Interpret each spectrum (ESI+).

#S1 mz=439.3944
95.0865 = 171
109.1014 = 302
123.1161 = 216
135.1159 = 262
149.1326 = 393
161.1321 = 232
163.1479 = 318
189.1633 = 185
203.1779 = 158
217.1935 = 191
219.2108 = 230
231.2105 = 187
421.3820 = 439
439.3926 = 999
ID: The ion is C31H51O+. Class: Prenol lipids. tR 866 s.
Peaks: 95.0865 C7H11+ | 109.1014 C8H13+ | 161.1321 C12H17+ | 189.1633 C14H21+ | 203.1779 C15H23+ | 217.1935 C16H25+ | 219.2108 C16H27+ | 231.2105 C17H27+ | 421.3820 C31H49+ loss of H2O | 439.3926 C31H51O+ (precursor)

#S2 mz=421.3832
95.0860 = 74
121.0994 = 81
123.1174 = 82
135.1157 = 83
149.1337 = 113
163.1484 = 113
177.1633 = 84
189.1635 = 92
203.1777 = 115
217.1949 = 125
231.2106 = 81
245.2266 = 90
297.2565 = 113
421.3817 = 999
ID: The ion is C31H49+. tR 867 s.
Peaks: 95.0860 C7H11+ | 177.1633 C13H21+ | 189.1635 C14H21+ | 203.1777 C15H23+ | 217.1949 C16H25+ | 231.2106 C17H27+ | 245.2266 C18H29+ | 297.2565 C22H33+ | 421.3817 C31H49+ (precursor)

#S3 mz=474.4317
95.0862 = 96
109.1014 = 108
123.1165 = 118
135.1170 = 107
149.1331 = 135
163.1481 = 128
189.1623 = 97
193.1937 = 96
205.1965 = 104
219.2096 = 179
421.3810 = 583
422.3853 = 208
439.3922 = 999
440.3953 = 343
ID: C31H56NO2+; most likely C31H52O2 as [M+NH4]+. No structure assigned. tR 868 s.
Peaks: 95.0862 C7H11+ | 109.1014 C8H13+ | 189.1623 C14H21+ | 193.1937 C14H25+ | 219.2096 C16H27+ | 421.3810 C31H49+ loss of 2 H2O + NH3 | 439.3922 C31H51O+ loss of H2O + NH3

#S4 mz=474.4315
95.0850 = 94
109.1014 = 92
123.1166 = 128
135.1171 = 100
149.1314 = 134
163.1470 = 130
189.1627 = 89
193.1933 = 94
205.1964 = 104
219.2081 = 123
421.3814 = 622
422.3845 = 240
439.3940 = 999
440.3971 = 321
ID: C31H56NO2+; most likely C31H52O2 as [M+NH4]+. No structure assigned. tR 868 s.
Peaks: 95.0850 C7H11+ | 109.1014 C8H13+ | 189.1627 C14H21+ | 205.1964 C15H25+ | 421.3814 C31H49+ loss of 2 H2O + NH3 | 439.3940 C31H51O+ loss of H2O + NH3

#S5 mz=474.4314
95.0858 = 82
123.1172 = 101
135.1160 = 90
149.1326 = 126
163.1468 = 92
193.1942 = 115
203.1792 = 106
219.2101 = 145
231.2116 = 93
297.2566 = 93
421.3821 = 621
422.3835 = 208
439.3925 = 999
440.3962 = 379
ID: C31H56NO2+; most likely C31H52O2 as [M+NH4]+. No structure assigned. tR 869 s.
Peaks: 95.0858 C7H11+ | 193.1942 C14H25+ | 203.1792 C15H23+ | 219.2101 C16H27+ | 231.2116 C17H27+ | 421.3821 C31H49+ loss of 2 H2O + NH3 | 439.3925 C31H51O+ loss of H2O + NH3

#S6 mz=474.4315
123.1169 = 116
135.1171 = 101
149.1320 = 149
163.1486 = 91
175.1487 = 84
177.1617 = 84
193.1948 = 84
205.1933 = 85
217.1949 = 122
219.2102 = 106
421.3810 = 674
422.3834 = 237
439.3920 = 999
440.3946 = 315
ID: C31H56NO2+; most likely C31H52O2 as [M+NH4]+. No structure assigned. tR 870 s.
Peaks: 175.1487 C13H19+ | 193.1948 C14H25+ | 217.1949 C16H25+ | 219.2102 C16H27+ | 421.3810 C31H49+ loss of 2 H2O + NH3 | 439.3920 C31H51O+ loss of H2O + NH3

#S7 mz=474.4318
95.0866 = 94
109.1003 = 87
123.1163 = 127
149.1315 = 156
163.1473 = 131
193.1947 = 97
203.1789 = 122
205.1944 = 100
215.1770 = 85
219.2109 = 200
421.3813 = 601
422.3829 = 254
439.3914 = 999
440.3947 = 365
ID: C31H56NO2+; most likely C31H52O2 as [M+NH4]+. No structure assigned. tR 870 s.
Peaks: 109.1003 C8H13+ | 193.1947 C14H25+ | 203.1789 C15H23+ | 205.1944 C15H25+ | 219.2109 C16H27+ | 421.3813 C31H49+ loss of 2 H2O + NH3 | 439.3914 C31H51O+ loss of H2O + NH3

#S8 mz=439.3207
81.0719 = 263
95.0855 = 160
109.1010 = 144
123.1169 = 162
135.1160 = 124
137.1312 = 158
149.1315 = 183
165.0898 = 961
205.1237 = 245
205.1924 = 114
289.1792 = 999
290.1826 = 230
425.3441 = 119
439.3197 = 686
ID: The ion is C29H43O3+. tR 876 s.
Chance of each structure for C29H42O3 [M+H]+: CC(C)=CCCC(C)=CCCC(C)=CCCC1(C)CCc2c(C=O)c(O)c(C)c(C)c2O1 20% | CC(=CCCC(C)=CCCC1(C)CCc2c(C)c(O)c(C)c(C)c2O1)CCC=C1COC1 5% | CC(C)=CCCC(C)=CCCC(C)=CCCC1(C)CC(=O)c2c(C)c(O)c(C)c(C)c2O1 5% | CC(C)=CCCC(C)=CCCC(C)=CCCC1(C)CCc2cc(OC=O)c(C)c(C)c2O1 3% | not listed 67%
Peaks: 95.0855 C7H11+ | 109.1010 C8H13+ | 165.0898 C10H13O2+ | 289.1792 C18H25O3+ | 439.3197 C29H43O3+ (precursor)

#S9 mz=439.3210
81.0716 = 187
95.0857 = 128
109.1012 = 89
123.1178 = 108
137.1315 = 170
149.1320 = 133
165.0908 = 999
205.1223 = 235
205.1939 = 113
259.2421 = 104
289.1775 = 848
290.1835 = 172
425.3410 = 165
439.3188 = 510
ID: The ion is C29H43O3+. tR 877 s.
Chance of each structure for C29H42O3 [M+H]+: CC(C)=CCCC(C)=CCCC(C)=CCCC1(C)CCc2c(C=O)c(O)c(C)c(C)c2O1 20% | CC(=CCCC(C)=CCCC1(C)CCc2c(C)c(O)c(C)c(C)c2O1)CCC=C1COC1 5% | CC(C)=CCCC(C)=CCCC(C)=CCCC1(C)CC(=O)c2c(C)c(O)c(C)c(C)c2O1 5% | CC(C)=CCCC(C)=CCCC(C)=CCCC1(C)CCc2cc(OC=O)c(C)c(C)c2O1 3% | not listed 67%
Peaks: 95.0857 C7H11+ | 109.1012 C8H13+ | 137.1315 C10H17+ | 165.0908 C10H13O2+ | 205.1223 C13H17O2+ | 205.1939 C15H25+ | 259.2421 C19H31+ | 289.1775 C18H25O3+ | 439.3188 C29H43O3+ (precursor)

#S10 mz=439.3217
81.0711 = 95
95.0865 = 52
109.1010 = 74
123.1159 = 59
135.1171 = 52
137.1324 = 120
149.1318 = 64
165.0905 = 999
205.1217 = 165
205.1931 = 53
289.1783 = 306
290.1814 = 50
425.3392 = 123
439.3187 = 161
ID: The ion is C29H43O3+. tR 878 s.
Peaks: 95.0865 C7H11+ | 109.1010 C8H13+ | 137.1324 C10H17+ | 165.0905 C10H13O2+ | 205.1217 C13H17O2+ | 289.1783 C18H25O3+ | 439.3187 C29H43O3+ (precursor)

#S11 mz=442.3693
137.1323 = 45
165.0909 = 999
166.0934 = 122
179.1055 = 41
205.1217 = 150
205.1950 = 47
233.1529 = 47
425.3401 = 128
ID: The ion is C29H48NO2+. Class: Prenol lipids. tR 879 s.
Peaks: 137.1323 C10H17+ | 165.0909 C10H13O2+ | 179.1055 C11H15O2+ | 205.1217 C13H17O2+ | 205.1950 C15H25+ | 233.1529 C15H21O2+ | 425.3401 C29H45O2+ loss of NH3

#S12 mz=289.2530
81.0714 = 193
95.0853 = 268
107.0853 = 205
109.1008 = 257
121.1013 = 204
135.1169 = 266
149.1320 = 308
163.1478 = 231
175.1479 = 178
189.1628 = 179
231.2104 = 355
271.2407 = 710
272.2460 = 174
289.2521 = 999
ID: The ion is C20H33O+. tR 881 s.
Peaks: 95.0853 C7H11+ | 107.0853 C8H11+ | 109.1008 C8H13+ | 175.1479 C13H19+ | 189.1628 C14H21+ | 231.2104 C17H27+ loss of C3H6O | 271.2407 C20H31+ loss of H2O | 289.2521 C20H33O+ (precursor)

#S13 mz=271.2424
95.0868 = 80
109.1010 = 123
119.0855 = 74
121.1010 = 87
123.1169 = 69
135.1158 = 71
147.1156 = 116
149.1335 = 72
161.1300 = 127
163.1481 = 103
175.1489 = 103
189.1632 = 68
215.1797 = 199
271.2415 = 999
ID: The ion is C20H31+. tR 882 s.
Peaks: 109.1010 C8H13+ | 119.0855 C9H11+ | 147.1156 C11H15+ | 175.1489 C13H19+ loss of C7H12 | 189.1632 C14H21+ loss of C6H10 | 215.1797 C16H23+ loss of C4H8 | 271.2415 C20H31+ (precursor)

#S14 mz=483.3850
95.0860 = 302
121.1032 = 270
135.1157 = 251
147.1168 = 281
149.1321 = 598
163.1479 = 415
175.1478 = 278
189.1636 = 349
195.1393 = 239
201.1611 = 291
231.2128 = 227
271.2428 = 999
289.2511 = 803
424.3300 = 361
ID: The ion is C32H51O3+. tR 882 s.
Peaks: 95.0860 C7H11+ | 147.1168 C11H15+ | 175.1478 C13H19+ | 189.1636 C14H21+ | 271.2428 C20H31+ | 289.2511 C20H33O+ | 424.3300 C29H44O2+•

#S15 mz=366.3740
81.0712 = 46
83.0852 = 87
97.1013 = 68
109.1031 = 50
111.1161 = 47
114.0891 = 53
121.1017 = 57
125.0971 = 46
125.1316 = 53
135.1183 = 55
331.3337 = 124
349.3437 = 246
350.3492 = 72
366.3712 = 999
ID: C24H48NO+; most likely C24H47NO as [M+H]+. No structure assigned. Class: Fatty Acyls. tR 886 s.
Peaks: 83.0852 C6H11+ | 97.1013 C7H13+ | 111.1161 C8H15+ | 125.0971 C8H13O+ | 125.1316 C9H17+ | 331.3337 C24H43+ loss of H2O + NH3 | 349.3437 C24H45O+ loss of NH3 | 366.3712 C24H48NO+ (precursor)

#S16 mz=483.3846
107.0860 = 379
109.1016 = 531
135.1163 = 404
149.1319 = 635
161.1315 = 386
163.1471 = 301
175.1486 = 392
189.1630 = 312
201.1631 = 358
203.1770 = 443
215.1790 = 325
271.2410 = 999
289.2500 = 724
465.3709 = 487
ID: The ion is C32H51O3+. tR 892 s.
Peaks: 107.0860 C8H11+ | 109.1016 C8H13+ | 161.1315 C12H17+ | 175.1486 C13H19+ | 189.1630 C14H21+ | 201.1631 C15H21+ | 215.1790 C16H23+ | 271.2410 C20H31+ | 465.3709 C32H49O2+ loss of H2O

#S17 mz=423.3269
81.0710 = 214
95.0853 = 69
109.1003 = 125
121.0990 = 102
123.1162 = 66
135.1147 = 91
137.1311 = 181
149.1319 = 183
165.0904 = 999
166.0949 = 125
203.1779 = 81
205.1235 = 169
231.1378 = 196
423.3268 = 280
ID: The ion is C29H43O2+. Class: Prenol lipids. tR 904 s.
Chance of each structure: Vatiquinone, CC(C)=CCCC(C)=CCCC(C)=CCCC(C)(O)CCC1=C(C)C(=O)C(C)=C(C)C1=O as [M+H-H2O]+ 30% | CC(C)=CCCC(C)=CC=CC(C)=CCCC1(C)CCc2c(C)c(O)c(C)c(C)c2O1 as [M+H]+ 10% | not listed 60%
Peaks: 95.0853 C7H11+ | 109.1003 C8H13+ | 165.0904 C10H13O2+ | 203.1779 C15H23+ | 205.1235 C13H17O2+ | 231.1378 C15H19O2+ | 423.3268 C29H43O2+ (precursor)

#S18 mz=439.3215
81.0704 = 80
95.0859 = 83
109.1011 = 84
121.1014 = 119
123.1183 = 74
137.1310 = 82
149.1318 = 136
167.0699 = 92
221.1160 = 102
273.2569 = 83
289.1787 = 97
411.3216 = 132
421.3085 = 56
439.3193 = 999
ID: The ion is C29H43O3+. tR 910 s.
Chance of each structure for C29H42O3 [M+H]+: CC(C)=CCCC(C)=CCCC(C)=CCCC1(C)CCc2c(C=O)c(O)c(C)c(C)c2O1 17% | CC(C)=CCCC(C)=CCCC(C)=CCCC1(C)CCc2c(C)c(OC=O)cc(C)c2O1 3% | CC(C)=CCCC(C)=CCCC(C)=CCCC1(C)CCc2c(C)c(O)c(C=O)c(C)c2O1 3% | not listed 77%
Peaks: 81.0704 C6H9+ | 95.0859 C7H11+ | 109.1011 C8H13+ | 167.0699 C9H11O3+ | 221.1160 C13H17O3+ | 273.2569 C20H33+ | 289.1787 C18H25O3+ | 421.3085 C29H41O2+ loss of H2O | 439.3193 C29H43O3+ (precursor)

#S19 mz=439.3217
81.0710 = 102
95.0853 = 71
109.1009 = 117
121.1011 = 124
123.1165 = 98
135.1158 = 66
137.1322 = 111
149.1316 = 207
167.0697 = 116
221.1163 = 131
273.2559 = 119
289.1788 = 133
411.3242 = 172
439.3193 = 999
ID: The ion is C29H43O3+. tR 911 s.
Peaks: 81.0710 C6H9+ | 95.0853 C7H11+ | 109.1009 C8H13+ | 137.1322 C10H17+ | 167.0697 C9H11O3+ | 221.1163 C13H17O3+ | 273.2559 C20H33+ | 289.1788 C18H25O3+ | 411.3242 C28H43O2+ loss of CO | 439.3193 C29H43O3+ (precursor)

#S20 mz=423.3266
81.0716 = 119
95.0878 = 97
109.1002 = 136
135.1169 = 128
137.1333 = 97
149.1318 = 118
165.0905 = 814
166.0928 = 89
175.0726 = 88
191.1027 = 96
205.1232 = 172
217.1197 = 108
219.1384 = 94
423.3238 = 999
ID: The ion is C29H43O2+. Class: Prenol lipids. tR 920 s.
Chance of each structure: Vatiquinone, CC(C)=CCCC(C)=CCCC(C)=CCCC(C)(O)CCC1=C(C)C(=O)C(C)=C(C)C1=O as [M+H-H2O]+ 30% | CC(C)=CCCC(C)=CC=CC(C)=CCCC1(C)CCc2c(C)c(O)c(C)c(C)c2O1 as [M+H]+ 10% | not listed 60%
Peaks: 109.1002 C8H13+ | 137.1333 C10H17+ | 165.0905 C10H13O2+ | 205.1232 C13H17O2+ | 219.1384 C14H19O2+ | 423.3238 C29H43O2+ (precursor)

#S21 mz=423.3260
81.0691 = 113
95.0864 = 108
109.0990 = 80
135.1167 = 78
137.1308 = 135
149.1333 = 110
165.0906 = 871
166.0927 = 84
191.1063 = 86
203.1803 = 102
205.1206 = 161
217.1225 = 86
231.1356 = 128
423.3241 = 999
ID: The ion is C29H43O2+. Class: Prenol lipids. tR 921 s.
Chance of each structure: Vatiquinone, CC(C)=CCCC(C)=CCCC(C)=CCCC(C)(O)CCC1=C(C)C(=O)C(C)=C(C)C1=O as [M+H-H2O]+ 30% | CC(C)=CCCC(C)=CC=CC(C)=CCCC1(C)CCc2c(C)c(O)c(C)c(C)c2O1 as [M+H]+ 10% | not listed 60%
Peaks: 81.0691 C6H9+ | 95.0864 C7H11+ | 165.0906 C10H13O2+ | 191.1063 C12H15O2+ | 203.1803 C15H23+ | 217.1225 C14H17O2+ | 423.3241 C29H43O2+ (precursor)

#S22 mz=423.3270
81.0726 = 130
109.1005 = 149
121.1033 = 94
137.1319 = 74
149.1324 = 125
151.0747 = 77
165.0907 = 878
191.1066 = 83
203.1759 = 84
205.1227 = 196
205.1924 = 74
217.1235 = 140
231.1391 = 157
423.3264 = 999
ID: The ion is C29H43O2+. Class: Prenol lipids. tR 922 s.
Chance of each structure: Vatiquinone, CC(C)=CCCC(C)=CCCC(C)=CCCC(C)(O)CCC1=C(C)C(=O)C(C)=C(C)C1=O as [M+H-H2O]+ 30% | CC(C)=CCCC(C)=CC=CC(C)=CCCC1(C)CCc2c(C)c(O)c(C)c(C)c2O1 as [M+H]+ 10% | not listed 60%
Peaks: 109.1005 C8H13+ | 137.1319 C10H17+ | 151.0747 C9H11O2+ | 165.0907 C10H13O2+ | 191.1066 C12H15O2+ | 205.1227 C13H17O2+ | 217.1235 C14H17O2+ | 231.1391 C15H19O2+ | 423.3264 C29H43O2+ (precursor)

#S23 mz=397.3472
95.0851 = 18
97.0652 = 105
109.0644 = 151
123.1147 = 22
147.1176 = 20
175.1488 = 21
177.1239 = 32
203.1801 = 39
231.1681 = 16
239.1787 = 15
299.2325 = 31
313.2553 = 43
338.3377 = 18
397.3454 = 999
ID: C28H45O+; most likely C28H44O as [M+H]+. No structure assigned. Class: Steroids and steroid derivatives. tR 926 s.
Chance of each structure for C28H44O [M+H]+: Ergosta-4,24(28)-dien-3-one, C=C(CCC(C)C1CCC2C3CCC4=CC(=O)CCC4(C)C3CCC12C)C(C)C 30% | CCC(C=CCC1CCC2C3CCC4=CC(=O)CCC4(C)C3CCC12C)C(C)C 4% | not listed 66%
Peaks: 95.0851 C7H11+ | 97.0652 C6H9O+ | 109.0644 C7H9O+ | 147.1176 C11H15+ | 175.1488 C13H19+ | 203.1801 C15H23+ | 239.1787 C18H23+ | 397.3454 C28H45O+ (precursor)

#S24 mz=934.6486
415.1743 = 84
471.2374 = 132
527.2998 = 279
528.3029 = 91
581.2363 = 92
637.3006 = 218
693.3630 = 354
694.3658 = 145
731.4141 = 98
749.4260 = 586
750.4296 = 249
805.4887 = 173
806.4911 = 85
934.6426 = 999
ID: Unknown. tR 929 s.

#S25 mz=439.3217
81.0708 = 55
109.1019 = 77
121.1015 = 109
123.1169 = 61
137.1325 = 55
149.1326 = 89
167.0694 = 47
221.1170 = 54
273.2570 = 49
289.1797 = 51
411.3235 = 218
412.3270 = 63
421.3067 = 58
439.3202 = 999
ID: The ion is C29H43O3+. tR 929 s.
Chance of each structure for C29H42O3 [M+H]+: CC(C)=CCCC(C)=CCCC(C)=CCCC1(C)CCc2c(C=O)c(O)c(C)c(C)c2O1 17% | CC(C)=CCCC(C)=CCCC(C)=CCCC1(C)CCc2c(C)c(OC=O)cc(C)c2O1 3% | CC(C)=CCCC(C)=CCCC(C)=CCCC1(C)CCc2c(C)c(O)c(C=O)c(C)c2O1 3% | not listed 77%
Peaks: 81.0708 C6H9+ | 109.1019 C8H13+ | 137.1325 C10H17+ | 167.0694 C9H11O3+ | 221.1170 C13H17O3+ | 273.2570 C20H33+ | 289.1797 C18H25O3+ | 411.3235 C28H43O2+ loss of CO | 421.3067 C29H41O2+ loss of H2O | 439.3202 C29H43O3+ (precursor)

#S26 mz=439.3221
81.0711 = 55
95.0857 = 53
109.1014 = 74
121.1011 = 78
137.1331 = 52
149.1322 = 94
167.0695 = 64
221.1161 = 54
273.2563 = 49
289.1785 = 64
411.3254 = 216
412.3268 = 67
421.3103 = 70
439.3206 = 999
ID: The ion is C29H43O3+. tR 931 s.
Peaks: 95.0857 C7H11+ | 109.1014 C8H13+ | 137.1331 C10H17+ | 167.0695 C9H11O3+ | 221.1161 C13H17O3+ | 273.2563 C20H33+ | 289.1785 C18H25O3+ | 411.3254 C28H43O2+ loss of CO | 421.3103 C29H41O2+ loss of H2O | 439.3206 C29H43O3+ (precursor)

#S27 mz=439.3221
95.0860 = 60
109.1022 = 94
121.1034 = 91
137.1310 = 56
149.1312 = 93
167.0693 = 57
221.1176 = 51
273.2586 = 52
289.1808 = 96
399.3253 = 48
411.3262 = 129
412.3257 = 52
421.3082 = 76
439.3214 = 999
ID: The ion is C29H43O3+. tR 933 s.
Peaks: 95.0860 C7H11+ | 109.1022 C8H13+ | 167.0693 C9H11O3+ | 221.1176 C13H17O3+ | 273.2586 C20H33+ | 289.1808 C18H25O3+ | 411.3262 C28H43O2+ loss of CO | 421.3082 C29H41O2+ loss of H2O | 439.3214 C29H43O3+ (precursor)

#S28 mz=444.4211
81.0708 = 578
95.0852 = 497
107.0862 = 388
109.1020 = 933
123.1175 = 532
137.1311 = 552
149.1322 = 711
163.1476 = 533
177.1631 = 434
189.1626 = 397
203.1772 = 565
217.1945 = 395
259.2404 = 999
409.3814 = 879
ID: C30H54NO+; most likely C30H50O as [M+NH4]+. No structure assigned. tR 945 s.
Chance of each structure: 2,3-Oxidosqualene, CC(C)=CCCC(C)=CCCC(C)=CCCC=C(C)CCC=C(C)CCC1OC1(C)C as [M+NH4]+ 18% | C=CC(C)(O)CCC=C(C)CCC=C(C)CCC=C(C)CCC=C(C)CCC=C(C)C as [M+NH4]+ 4% | 12-hydroxysqualene, CC(C)=CCCC(C)=CCCC(C)=CCC(O)C=C(C)CCC=C(C)CCC=C(C)C as [M+NH4]+ 3% | CC(C)=CCCC(C)(O)C1CCC2(C)C1CCC1C3(C)CCC(N)C(C)(C)C3CCC12C as [M+H]+ 3% | not listed 72%
Peaks: 81.0708 C6H9+ | 95.0852 C7H11+ | 107.0862 C8H11+ | 109.1020 C8H13+ | 177.1631 C13H21+ | 189.1626 C14H21+ | 217.1945 C16H25+ | 259.2404 C19H31+ | 409.3814 C30H49+ loss of H2O + NH3

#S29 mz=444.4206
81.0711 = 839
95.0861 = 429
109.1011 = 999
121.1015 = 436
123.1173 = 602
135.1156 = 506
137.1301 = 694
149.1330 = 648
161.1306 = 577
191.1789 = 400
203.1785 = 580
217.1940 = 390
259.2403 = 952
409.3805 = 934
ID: C30H54NO+; most likely C30H50O as [M+NH4]+. No structure assigned. tR 947 s.
Chance of each structure: 2,3-Oxidosqualene, CC(C)=CCCC(C)=CCCC(C)=CCCC=C(C)CCC=C(C)CCC1OC1(C)C as [M+NH4]+ 18% | C=CC(C)(O)CCC=C(C)CCC=C(C)CCC=C(C)CCC=C(C)CCC=C(C)C as [M+NH4]+ 4% | 12-hydroxysqualene, CC(C)=CCCC(C)=CCCC(C)=CCC(O)C=C(C)CCC=C(C)CCC=C(C)C as [M+NH4]+ 3% | CC(C)=CCCC(C)(O)C1CCC2(C)C1CCC1C3(C)CCC(N)C(C)(C)C3CCC12C as [M+H]+ 3% | not listed 72%
Peaks: 95.0861 C7H11+ | 109.1011 C8H13+ | 191.1789 C14H23+ | 203.1785 C15H23+ | 217.1940 C16H25+ | 259.2403 C19H31+ | 409.3805 C30H49+ loss of H2O + NH3

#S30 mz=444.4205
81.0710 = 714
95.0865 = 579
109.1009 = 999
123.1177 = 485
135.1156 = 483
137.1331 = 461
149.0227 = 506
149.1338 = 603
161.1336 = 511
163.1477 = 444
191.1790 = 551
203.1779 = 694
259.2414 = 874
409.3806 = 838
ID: C30H54NO+; most likely C30H50O as [M+NH4]+. No structure assigned. tR 948 s.
Chance of each structure: 2,3-Oxidosqualene, CC(C)=CCCC(C)=CCCC(C)=CCCC=C(C)CCC=C(C)CCC1OC1(C)C as [M+NH4]+ 18% | C=CC(C)(O)CCC=C(C)CCC=C(C)CCC=C(C)CCC=C(C)CCC=C(C)C as [M+NH4]+ 4% | 12-hydroxysqualene, CC(C)=CCCC(C)=CCCC(C)=CCC(O)C=C(C)CCC=C(C)CCC=C(C)C as [M+NH4]+ 3% | CC(C)=CCCC(C)(O)C1CCC2(C)C1CCC1C3(C)CCC(N)C(C)(C)C3CCC12C as [M+H]+ 3% | not listed 72%
Peaks: 95.0865 C7H11+ | 109.1009 C8H13+ | 137.1331 C10H17+ | 191.1790 C14H23+ | 203.1779 C15H23+ | 259.2414 C19H31+ | 409.3806 C30H49+ loss of H2O + NH3

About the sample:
Source given for the study: eudicotyledons
Instrument: Maxis II q-TOF
Preparation in this study: Plant extracts analysed on a Maxis II q-TOF with MS2 acquisition; solvent blanks and pooled QC injections interspersed.
Sample: material: stem
Data set: Various plant parts
Tags: Euphorbia, LC-MS
Repository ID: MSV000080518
